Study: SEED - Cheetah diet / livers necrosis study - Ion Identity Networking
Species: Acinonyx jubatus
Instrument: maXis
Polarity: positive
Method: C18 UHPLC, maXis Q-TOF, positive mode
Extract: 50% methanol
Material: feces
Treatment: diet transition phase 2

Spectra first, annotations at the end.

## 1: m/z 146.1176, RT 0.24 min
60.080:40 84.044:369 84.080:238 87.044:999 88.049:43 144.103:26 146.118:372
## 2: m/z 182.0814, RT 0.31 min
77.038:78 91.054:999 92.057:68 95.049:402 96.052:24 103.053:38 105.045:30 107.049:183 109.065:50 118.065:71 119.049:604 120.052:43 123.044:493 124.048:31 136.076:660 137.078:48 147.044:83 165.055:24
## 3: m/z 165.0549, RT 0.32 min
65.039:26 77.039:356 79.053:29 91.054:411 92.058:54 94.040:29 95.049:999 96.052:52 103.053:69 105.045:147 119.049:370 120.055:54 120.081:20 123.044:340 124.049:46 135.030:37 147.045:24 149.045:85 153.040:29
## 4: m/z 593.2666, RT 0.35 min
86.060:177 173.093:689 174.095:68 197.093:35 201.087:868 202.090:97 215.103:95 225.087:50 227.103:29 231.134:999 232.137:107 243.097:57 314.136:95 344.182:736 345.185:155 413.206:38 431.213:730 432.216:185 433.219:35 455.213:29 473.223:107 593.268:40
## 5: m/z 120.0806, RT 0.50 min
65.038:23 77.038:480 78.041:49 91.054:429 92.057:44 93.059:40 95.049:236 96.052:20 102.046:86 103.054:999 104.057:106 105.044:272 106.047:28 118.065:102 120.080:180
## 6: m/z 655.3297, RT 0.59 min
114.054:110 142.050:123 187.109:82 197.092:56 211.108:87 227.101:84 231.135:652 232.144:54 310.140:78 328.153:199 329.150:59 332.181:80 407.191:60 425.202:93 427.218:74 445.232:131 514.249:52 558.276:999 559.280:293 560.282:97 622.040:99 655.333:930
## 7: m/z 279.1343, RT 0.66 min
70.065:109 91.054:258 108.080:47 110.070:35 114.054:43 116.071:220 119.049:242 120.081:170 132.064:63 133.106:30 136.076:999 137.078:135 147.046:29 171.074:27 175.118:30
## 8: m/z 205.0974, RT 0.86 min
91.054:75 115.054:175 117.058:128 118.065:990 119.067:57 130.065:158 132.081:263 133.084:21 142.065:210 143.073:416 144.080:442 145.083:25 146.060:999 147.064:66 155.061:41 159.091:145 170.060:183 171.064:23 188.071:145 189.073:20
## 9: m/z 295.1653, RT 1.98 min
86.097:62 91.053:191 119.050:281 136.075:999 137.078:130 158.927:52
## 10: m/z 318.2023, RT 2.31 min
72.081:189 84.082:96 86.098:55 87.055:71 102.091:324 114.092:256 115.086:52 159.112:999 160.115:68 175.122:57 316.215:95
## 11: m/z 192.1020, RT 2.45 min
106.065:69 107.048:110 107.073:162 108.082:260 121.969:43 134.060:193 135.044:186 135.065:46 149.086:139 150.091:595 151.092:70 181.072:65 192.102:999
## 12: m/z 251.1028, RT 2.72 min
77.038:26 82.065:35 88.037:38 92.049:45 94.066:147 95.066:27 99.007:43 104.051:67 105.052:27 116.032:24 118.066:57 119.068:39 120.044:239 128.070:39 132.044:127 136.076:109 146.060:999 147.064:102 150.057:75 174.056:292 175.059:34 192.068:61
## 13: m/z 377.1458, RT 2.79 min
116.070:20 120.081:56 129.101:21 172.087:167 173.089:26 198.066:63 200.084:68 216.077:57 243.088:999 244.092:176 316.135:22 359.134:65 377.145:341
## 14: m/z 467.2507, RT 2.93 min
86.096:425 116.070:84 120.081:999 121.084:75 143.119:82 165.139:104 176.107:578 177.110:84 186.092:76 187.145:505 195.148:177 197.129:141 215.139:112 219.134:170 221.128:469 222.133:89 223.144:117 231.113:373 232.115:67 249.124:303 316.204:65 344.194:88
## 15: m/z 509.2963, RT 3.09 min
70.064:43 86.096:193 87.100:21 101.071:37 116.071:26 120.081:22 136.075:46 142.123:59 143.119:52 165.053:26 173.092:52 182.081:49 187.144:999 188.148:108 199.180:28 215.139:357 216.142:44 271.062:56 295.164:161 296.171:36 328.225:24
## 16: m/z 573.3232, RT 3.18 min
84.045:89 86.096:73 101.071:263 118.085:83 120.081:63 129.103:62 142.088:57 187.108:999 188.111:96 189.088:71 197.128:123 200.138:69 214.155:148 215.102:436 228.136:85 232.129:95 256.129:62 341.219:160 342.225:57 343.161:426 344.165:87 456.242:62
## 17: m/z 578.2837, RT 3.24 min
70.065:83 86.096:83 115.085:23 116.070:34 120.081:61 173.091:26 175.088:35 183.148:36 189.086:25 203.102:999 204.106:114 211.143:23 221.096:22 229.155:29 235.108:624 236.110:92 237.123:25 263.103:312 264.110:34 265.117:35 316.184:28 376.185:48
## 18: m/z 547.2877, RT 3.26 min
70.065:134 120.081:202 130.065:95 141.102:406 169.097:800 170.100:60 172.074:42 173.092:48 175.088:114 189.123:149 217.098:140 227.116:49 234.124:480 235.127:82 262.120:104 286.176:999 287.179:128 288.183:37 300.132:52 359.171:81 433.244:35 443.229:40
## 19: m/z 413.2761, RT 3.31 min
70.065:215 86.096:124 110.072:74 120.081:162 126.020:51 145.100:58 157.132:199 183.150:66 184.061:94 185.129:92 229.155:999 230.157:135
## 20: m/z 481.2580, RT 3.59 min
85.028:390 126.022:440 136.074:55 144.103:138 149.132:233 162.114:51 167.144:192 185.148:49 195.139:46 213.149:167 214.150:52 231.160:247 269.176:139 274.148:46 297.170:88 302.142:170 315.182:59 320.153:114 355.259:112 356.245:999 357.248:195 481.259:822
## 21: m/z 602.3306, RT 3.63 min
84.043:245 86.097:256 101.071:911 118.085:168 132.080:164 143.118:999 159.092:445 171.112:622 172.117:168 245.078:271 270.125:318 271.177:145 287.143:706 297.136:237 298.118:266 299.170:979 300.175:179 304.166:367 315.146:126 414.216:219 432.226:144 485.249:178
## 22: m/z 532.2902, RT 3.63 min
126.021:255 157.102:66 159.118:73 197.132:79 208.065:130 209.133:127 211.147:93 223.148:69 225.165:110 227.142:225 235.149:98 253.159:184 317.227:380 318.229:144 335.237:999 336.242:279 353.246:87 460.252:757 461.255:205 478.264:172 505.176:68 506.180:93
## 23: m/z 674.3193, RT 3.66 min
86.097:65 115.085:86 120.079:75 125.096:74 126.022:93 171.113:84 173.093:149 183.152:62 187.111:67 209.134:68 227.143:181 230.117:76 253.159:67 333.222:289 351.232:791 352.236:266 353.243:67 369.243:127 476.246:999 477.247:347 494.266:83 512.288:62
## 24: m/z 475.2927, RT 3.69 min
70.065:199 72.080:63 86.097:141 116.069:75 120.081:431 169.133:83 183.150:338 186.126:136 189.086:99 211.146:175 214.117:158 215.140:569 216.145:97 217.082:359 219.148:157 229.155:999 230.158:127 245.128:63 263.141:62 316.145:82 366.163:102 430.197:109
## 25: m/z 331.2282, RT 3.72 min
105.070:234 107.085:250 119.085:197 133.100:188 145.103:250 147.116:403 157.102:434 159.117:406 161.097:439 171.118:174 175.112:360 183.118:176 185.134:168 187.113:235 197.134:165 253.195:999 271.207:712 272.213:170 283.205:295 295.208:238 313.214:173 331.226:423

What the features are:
1 (146.1176): Ion formula C7H16NO2+; adduct and structure open.
Assigned peaks: 146.118: precursor; 87.044: C4H7O2+ (C3H9N lost); 84.080: C5H10N+ (C2H6O2 lost); 84.044: C4H6NO+ (C3H10O lost)
2 (182.0814): [M+H]+ of Tyrosine (C9H11NO3); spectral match. NC(Cc1ccc(O)cc1)C(=O)O.
Assigned peaks: 165.055: C9H9O3+ (NH3 lost); 147.044: C9H7O2+ (H2O + NH3 lost); 136.076: C8H10NO+ tyrosine immonium; 123.044: C7H7O2+ (C2H5NO lost); 119.049: C8H7O+ (CH5NO2 lost); 118.065: C8H8N+ (CH2O2 + H2O lost); 109.065: C7H9O+ from *Cc1ccc(O)cc1; 107.049: C7H7O+ hydroxybenzyl; 103.053: C8H7+ (CH5NO3 lost); 95.049: C6H7O+ from *c1ccc(O)cc1; 91.054: C7H7+ benzyl/tropylium; 77.038: C6H5+ phenyl
3 (165.0549): Ion formula C9H9O3+; adduct and structure open.
Assigned peaks: 123.044: C7H7O2+ (C2H2O lost); 119.049: C8H7O+ (CH2O2 lost); 95.049: C6H7O+ (C3H2O2 lost); 91.054: C7H7+ (C2H2O3 lost); 77.039: C6H5+ (C3H4O3 lost)
4 (593.2666): C24H41N4O13+; most likely C24H40N4O13 as [M+H]+. No structure assigned.
Assigned peaks: 593.268: precursor; 344.182: C15H26N3O6+; 314.136: C13H20N3O6+; 243.097: C10H15N2O5+; 231.134: C10H19N2O4+; 225.087: C10H13N2O4+; 215.103: C9H15N2O4+; 201.087: C8H13N2O4+; 173.093: C7H13N2O3+; 86.060: C4H8NO+
Possible structures for C24H40N4O13 [M+H]+ (probability): CC(C)C(NC(=O)C1CC(O)CN1C(=O)C1CC(O)CN1C(=O)C(N)COC1OC(CO)C(O)C(O)C1O)C(=O)O (in silico), p=14%; other, p=86%
5 (120.0806): Ion formula C8H10N+; adduct and structure open.
Assigned peaks: 120.080: precursor; 103.054: C8H7+ (NH3 lost); 91.054: C7H7+ (CH3N lost); 77.038: C6H5+ (C2H5N lost)
6 (655.3297): C29H47N6O11+; most likely C29H46N6O11 as [M+H]+. No structure assigned.
Assigned peaks: 655.333: precursor; 558.276: C24H40N5O10+ (C5H7NO lost); 310.140: C14H20N3O5+; 211.108: C10H15N2O3+; 197.092: C9H13N2O3+; 187.109: C8H15N2O3+; 142.050: C6H8NO3+; 114.054: C5H8NO2+
Possible structures for C29H46N6O11 [M+H]+ (probability): CC(C)C(NC(=O)C1CC(O)CN1C(=O)C(NC(=O)C1CC(O)CN1C(=O)C1CC(O)CN1C(=O)C1CCCN1)C(C)O)C(=O)O (in silico), p=16%; other, p=84%
7 (279.1343): Tentative: tyrosyl-proline (C14H18N2O4, [M+H]+), NC(Cc1ccc(O)cc1)C(=O)N1CCCC1C(=O)O, or a close isomer.
Assigned peaks: 147.046: C9H7O2+ (C5H12N2O2 lost); 136.076: C8H10NO+ (C6H9NO3 lost); 120.081: C8H10N+ (C6H9NO4 lost); 119.049: C8H7O+ (C6H12N2O3 lost); 116.071: C5H10NO2+ (C9H9NO2 lost); 114.054: C5H8NO2+ (C9H11NO2 lost); 91.054: C7H7+ (C7H12N2O4 lost); 70.065: C4H8N+
8 (205.0974): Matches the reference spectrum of Tryptophan. Formula C11H12N2O2, ion [M+H]+, structure NC(Cc1c[nH]c2ccccc12)C(=O)O.
Assigned peaks: 188.071: C11H10NO2+ (NH3 lost); 170.060: C11H8NO+ (H2O + NH3 lost); 159.091: C10H11N2+ tryptophan immonium; 146.060: C9H8NO+ (C2H5NO lost); 144.080: C10H10N+ (CH3NO2 lost); 142.065: C10H8N+ (CH5NO2 lost); 132.081: C9H10N+ from *Cc1c[nH]c2ccccc12; 130.065: C9H8N+ indolylmethyl (quinolinium); 118.065: C8H8N+ from *c1c[nH]c2ccccc12; 115.054: C9H7+ (C2H6N2O2 lost); 91.054: C7H7+ (C4H6N2O2 lost)
9 (295.1653): H-Tyr-Leu-OH, CC(C)CC(NC(=O)C(N)Cc1ccc(O)cc1)C(=O)O or a close isomer (C15H22N2O4, [M+H]+).
Assigned peaks: 136.075: C8H10NO+ (C7H13NO3 lost); 119.050: C8H7O+ (C7H16N2O3 lost); 91.053: C7H7+; 86.097: C5H12N+
Possible structures for C15H22N2O4 [M+H]+ (probability): H-Tyr-Leu-OH, CC(C)CC(NC(=O)C(N)Cc1ccc(O)cc1)C(=O)O, p=41%; H-Tyr-Ile-OH, CCC(C)C(NC(=O)C(N)Cc1ccc(O)cc1)C(=O)O, p=9%; other, p=50%
10 (318.2023): C14H28N3O5+; most likely C14H27N3O5 as [M+H]+. No structure assigned.
Assigned peaks: 175.122: C11H15N2+ (C3H13NO5 lost); 159.112: C7H15N2O2+ (C7H13NO3 lost); 115.086: C5H11N2O+; 114.092: C6H12NO+; 102.091: C5H12NO+; 87.055: C3H7N2O+; 86.098: C5H12N+; 84.082: C5H10N+; 72.081: C4H10N+
Possible structures for C14H27N3O5 [M+H]+ (probability): Ser-Val-Leu, CC(C)CC(NC(=O)C(NC(=O)C(N)CO)C(C)C)C(=O)O, p=14%; Ser-Val-Ile, CCC(C)C(NC(=O)C(NC(=O)C(N)CO)C(C)C)C(=O)O, p=7%; other, p=79%
11 (192.1020): Ion formula C11H14NO2+; adduct and structure open.
Assigned peaks: 192.102: precursor; 150.091: C9H12NO+ (C2H2O lost); 135.044: C8H7O2+ (C3H7N lost); 134.060: C8H8NO+ (C3H6O lost); 108.082: C7H10N+ (C4H4O2 lost); 107.048: C7H7O+ (C4H7NO lost); 106.065: C7H8N+ (C4H6O2 lost)
12 (251.1028): [M+H]+ of C12H14N2O4; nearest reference CC(=O)NC(CC(=O)c1ccccc1N)C(=O)O, or a close isomer.
Assigned peaks: 174.056: C10H8NO2+ (C2H7NO2 lost); 146.060: C9H8NO+ (C3H7NO3 lost); 136.076: C8H10NO+ (C4H5NO3 lost); 132.044: C8H6NO+ (C4H9NO3 lost); 120.044: C7H6NO+ (C5H9NO3 lost); 99.007: C4H3O3+ (C8H12N2O lost); 94.066: C6H8N+ (C6H7NO4 lost)
13 (377.1458): Tentative: Riboflavin (C17H20N4O6, [M+H]+), c12cc(C)c(C)cc1nc1c(=O)[nH]c(=O)nc-1n2CC(O)C(O)C(O)CO, or a close isomer.
Assigned peaks: 377.145: precursor; 359.134: C17H19N4O5+ (H2O lost); 198.066: C11H8N3O+ (C6H13NO5 lost); 172.087: C10H10N3+
14 (467.2507): C22H35N4O7+; most likely C22H34N4O7 as [M+H]+. No structure assigned.
Assigned peaks: 316.204: C18H26N3O2+ (C4H9NO5 lost); 249.124: C13H17N2O3+; 231.113: C13H15N2O2+; 223.144: C12H19N2O2+; 221.128: C12H17N2O2+; 219.134: C9H19N2O4+; 215.139: C10H19N2O3+; 197.129: C10H17N2O2+; 195.148: C11H19N2O+; 187.145: C9H19N2O2+; 186.092: C12H12NO+; 176.107: C11H14NO+; 165.139: C10H17N2+; 143.119: C7H15N2O+; 120.081: C8H10N+; 86.096: C5H12N+
Possible structures for C22H34N4O7 [M+H]+ (probability): CC(C)CC(NC(=O)C(NC(=O)C(N)Cc1ccccc1)C(C)O)C(=O)NC(CO)C(=O)O (in silico), p=16%; CCC(C)C(NC(=O)C(NC(=O)C(N)Cc1ccccc1)C(C)O)C(=O)NC(CO)C(=O)O (in silico), p=7%; other, p=77%
15 (509.2963): C25H41N4O7+; most likely C25H40N4O7 as [M+H]+. No structure assigned.
Assigned peaks: 215.139: C10H19N2O3+; 187.144: C9H19N2O2+; 182.081: C9H12NO3+; 173.092: C7H13N2O3+; 143.119: C7H15N2O+; 142.123: C8H16NO+; 86.096: C5H12N+; 70.064: C4H8N+
Possible structures for C25H40N4O7 [M+H]+ (probability): CCC(C)C(NC(=O)C(N)C(C)O)C(=O)NC(CC(C)C)C(=O)NC(Cc1ccc(O)cc1)C(=O)O (in silico), p=7%; CC(C)CC(NC(=O)C(CC(C)C)NC(=O)C(N)C(C)O)C(=O)NC(Cc1ccc(O)cc1)C(=O)O (in silico), p=4%; other, p=89%
16 (573.3232): C25H45N6O9+; most likely C25H44N6O9 as [M+H]+. No structure assigned.
Assigned peaks: 343.161: C14H23N4O6+; 256.129: C11H18N3O4+; 232.129: C9H18N3O4+; 215.102: C9H15N2O4+; 214.155: C10H20N3O2+; 197.128: C10H17N2O2+; 187.108: C8H15N2O3+; 142.088: C7H12NO2+; 129.103: C6H13N2O+; 120.081: C8H10N+; 101.071: C4H9N2O+; 86.096: C5H12N+; 84.045: C4H6NO+
Possible structures for C25H44N6O9 [M+H]+ (probability): CC(C)CC(NC(=O)C(CCC(N)=O)NC(=O)C(NC(=O)C(N)CC(=O)O)C(C)C)C(=O)NC(C(=O)O)C(C)C (in silico), p=7%; CCC(C)C(NC(=O)C(CCC(N)=O)NC(=O)C(NC(=O)C(N)CC(=O)O)C(C)C)C(=O)NC(C(=O)O)C(C)C (in silico), p=4%; other, p=89%
17 (578.2837): C27H40N5O9+; most likely C27H39N5O9 as [M+H]+. No structure assigned.
Assigned peaks: 263.103: C13H15N2O4+; 235.108: C12H15N2O3+; 203.102: C8H15N2O4+; 120.081: C8H10N+; 86.096: C5H12N+; 70.065: C4H8N+
Possible structures for C27H39N5O9 [M+H]+ (probability): CC(C)CC(NC(=O)C(Cc1ccccc1)NC(=O)C(N)CC(=O)O)C(=O)N1CCCC1C(=O)NC(CO)C(=O)O (in silico), p=11%; CCC(C)C(NC(=O)C(Cc1ccccc1)NC(=O)C(N)CC(=O)O)C(=O)N1CCCC1C(=O)NC(CO)C(=O)O (in silico), p=7%; other, p=82%
18 (547.2877): C26H39N6O7+; most likely C26H38N6O7 as [M+H]+. No structure assigned.
Assigned peaks: 300.132: C11H18N5O5+; 286.176: C13H24N3O4+; 262.120: C13H16N3O3+; 234.124: C12H16N3O2+; 217.098: C12H13N2O2+; 175.088: C10H11N2O+; 173.092: C7H13N2O3+; 169.097: C8H13N2O2+; 141.102: C7H13N2O+; 130.065: C9H8N+; 120.081: C8H10N+; 70.065: C4H8N+
Possible structures for C26H38N6O7 [M+H]+ (probability): CC(NC(=O)C1CCCN1C(=O)C(Cc1ccccc1)NC(=O)C(N)CC(N)=O)C(=O)NC(C(=O)O)C(C)C (in silico), p=23%; other, p=77%
19 (413.2761): C20H37N4O5+; most likely C20H36N4O5 as [M+H]+. No structure assigned.
Assigned peaks: 229.155: C11H21N2O3+ (C9H16N2O2 lost); 185.129: C9H17N2O2+; 184.061: C8H10NO4+; 183.150: C10H19N2O+; 126.020: C5H4NO3+; 120.081: C8H10N+; 110.072: C5H8N3+; 86.096: C5H12N+; 70.065: C4H8N+
20 (481.2580): C21H41N2O8S+; most likely C21H40N2O8S as [M+H]+. No structure assigned.
Assigned peaks: 481.259: precursor; 356.245: C19H34NO5+ (C2H7NO3S lost); 355.259: C19H35N2O4+ (C2H6O4S lost); 320.153: C14H26NO5S+ (C7H15NO3 lost); 315.182: C16H27O6+ (C5H14N2O2S lost); 302.142: C14H24NO4S+ (C7H17NO4 lost); 297.170: C16H25O5+ (C5H16N2O3S lost); 274.148: C13H24NO3S+; 269.176: C15H25O4+; 231.160: C12H23O4+; 213.149: C12H21O3+; 195.139: C12H19O2+; 167.144: C11H19O+; 162.114: C7H16NO3+; 149.132: C11H17+; 144.103: C7H14NO2+; 126.022: C2H8NO3S+; 85.028: C4H5O2+
Possible structures for C21H40N2O8S [M+H]+ (probability): C[N+](C)(C)CC(CC(=O)[O-])OC(=O)CCCCCCCCCCC(=O)NCCS(=O)(=O)O (in silico), p=22%; other, p=78%
21 (602.3306): C29H44N7O7+; most likely C29H43N7O7 as [M+H]+. No structure assigned.
Assigned peaks: 485.249: C24H33N6O5+ (C5H11NO2 lost); 304.166: C16H22N3O3+; 287.143: C21H19O+; 271.177: C12H23N4O3+; 270.125: C15H16N3O2+; 159.092: C10H11N2+; 143.118: C7H15N2O+; 132.080: C9H10N+; 101.071: C4H9N2O+; 86.097: C5H12N+
Possible structures for C29H43N7O7 [M+H]+ (probability): CC(C)CC(NC(=O)CN)C(=O)NC(CCC(N)=O)C(=O)NC(Cc1c[nH]c2ccccc12)C(=O)NC(C(=O)O)C(C)C (in silico), p=7%; CCC(C)C(NC(=O)CN)C(=O)NC(CCC(N)=O)C(=O)NC(Cc1c[nH]c2ccccc12)C(=O)NC(C(=O)O)C(C)C (in silico), p=5%; other, p=88%
22 (532.2902): C26H46NO8S+; most likely C26H45NO8S as [M+H]+. No structure assigned. Class: Steroids and steroid derivatives.
Assigned peaks: 478.264: C26H40NO5S+ (3 H2O lost); 460.252: C26H38NO4S+ (H8O4 lost); 353.246: C24H33O2+ (C2H13NO6S lost); 335.237: C24H31O+ (C2H15NO7S lost); 317.227: C24H29+; 253.159: C18H21O+; 235.149: C18H19+; 227.142: C16H19O+; 225.165: C17H21+; 223.148: C17H19+; 211.147: C16H19+; 209.133: C16H17+; 208.065: C7H14NO4S+; 197.132: C15H17+; 159.118: C12H15+; 157.102: C12H13+; 126.021: C2H8NO3S+
Possible structures for C26H45NO8S [M+H]+ (probability): CC(CCC(=O)NCCS(=O)(=O)O)C1CCC2(O)C3C(O)CC4CC(O)CC(O)C4(C)C3CCC12C, p=4%; CC(CCC(=O)NCCS(=O)(=O)O)C1CCC2C3C(O)C(O)C4CC(O)CCC4(C)C3CC(O)C12C (in silico), p=3%; CC(CCC(=O)NCCS(=O)(=O)O)C1CCC2C3C(O)CC4CC(O)CC(O)C4(C)C3CC(O)C12C (in silico), p=3%; other, p=90%
23 (674.3193): Not annotated.
24 (475.2927): C25H39N4O5+; most likely C25H38N4O5 as [M+H]+. No structure assigned.
Assigned peaks: 263.141: C14H19N2O3+; 245.128: C14H17N2O2+; 229.155: C11H21N2O3+; 219.148: C13H19N2O+; 217.082: C8H13N2O5+; 215.140: C10H19N2O3+; 211.146: C11H19N2O2+; 189.086: C7H13N2O4+; 183.150: C10H19N2O+; 169.133: C9H17N2O+; 120.081: C8H10N+; 86.097: C5H12N+; 72.080: C4H10N+; 70.065: C4H8N+
Possible structures for C25H38N4O5 [M+H]+ (probability): CCC(C)C(NC(=O)C1CCCN1C(=O)C(Cc1ccccc1)NC(=O)C(N)C(C)C)C(=O)O (in silico), p=7%; CCC(C)C(NC(=O)C1CCCN1C(=O)C(NC(=O)C(N)Cc1ccccc1)C(C)C)C(=O)O (in silico), p=7%; other, p=86%
25 (331.2282): Ion formula C21H31O3+; adduct and structure open.
Assigned peaks: 331.226: precursor; 313.214: C21H29O2+ (H2O lost); 295.208: C21H27O+ (2 H2O lost); 283.205: C20H27O+ (CH4O2 lost); 271.207: C19H27O+ (C2H4O2 lost); 253.195: C19H25+ (C2H6O3 lost); 197.134: C15H17+ (C6H14O3 lost); 187.113: C13H15O+ (C8H16O2 lost); 185.134: C14H17+ (C7H14O3 lost); 183.118: C14H15+ (C7H16O3 lost); 175.112: C12H15O+ (C9H16O2 lost); 171.118: C13H15+ (C8H16O3 lost); 161.097: C11H13O+ (C10H18O2 lost); 159.117: C12H15+ (C9H16O3 lost); 157.102: C12H13+ (C9H18O3 lost); 147.116: C11H15+ (C10H16O3 lost); 145.103: C11H13+ (C10H18O3 lost); 133.100: C10H13+ (C11H18O3 lost); 119.085: C9H11+; 107.085: C8H11+; 105.070: C8H9+
